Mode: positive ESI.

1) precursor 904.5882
269.226[12] 341.305[105](C21H41O3+) 583.323[13] 625.525[21] 627.530[1000] 629.172[11]
887.559[159](C47H84O13P+ (NH3 lost)) 904.586[108](precursor)
ID: Fragments are those of a phosphatidylinositol. Mass fits PI 38:4, C47H83O13P, as [M+NH4]+. Eluted at 5.8 min.

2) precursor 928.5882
184.075[16] 341.305[45](C21H41O3+) 627.531[94] 651.533[1000] 732.547[10] 734.565[175](C47H77NO3P+)
911.562[155](C49H84O13P+ (NH3 lost)) 928.589[215](precursor)
ID: PI 40:6, C49H83O13P, [M+NH4]+; phosphatidylinositol by its class-specific fragments. Eluted at 5.8 min.

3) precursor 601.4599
131.064[11] 132.047[13] 149.074[77](C5H13N2OS+) 261.127[32] 323.332[24] 352.357[18]
394.368[252](C25H48NO2+) 471.397[1000] 583.450[625](C33H63N2O4S+ (H2O lost)) 601.460[243](precursor)
ID: Ion C33H65N2O5S+, likely [M+H]+ of C33H64N2O5S; structure open. Class: Fatty Acyls. Confidence 0.99. Eluted at 5.8 min.
Ranked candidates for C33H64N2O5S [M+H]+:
  CCCCCCCCCCCCCCCCCCCCCC(=O)SCCNC(=O)CCNC(=O)C(O)C(C)(C)CO (in silico): 19%
  none of these: 81%

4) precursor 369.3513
119.086[82](C9H11+) 133.101[88](C10H13+) 135.117[145](C10H15+) 147.117[250](C11H15+) 149.132[91](C11H17+) 161.132[245](C12H17+)
175.148[107](C13H19+) 215.180[85](C16H23+) 243.211[77](C18H27+) 369.351[1000](precursor)
ID: The ion is C27H45+. Confidence 1.00. Eluted at 6.1 min.

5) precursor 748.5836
184.073[197](C5H15NO4P+) 339.288[7] 340.293[9] 341.298[6] 385.270[8] 386.278[14]
387.278[11] 563.537[345](C37H71O3+) 607.505[43](C34H72O6P+) 748.578[1000](precursor)
ID: phosphatidylcholine; PC 33:0; C41H82NO8P; [M+H]+. Eluted at 6.2 min.

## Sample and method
Sample origin: Mus musculus
Sample: time: 36 weeks of age; treatment: control diet; strain: BKS (C57BLKS/J); material: sciatic nerve; genotype: db/+ heterozygote; method: QTOF positive mode
Dataset: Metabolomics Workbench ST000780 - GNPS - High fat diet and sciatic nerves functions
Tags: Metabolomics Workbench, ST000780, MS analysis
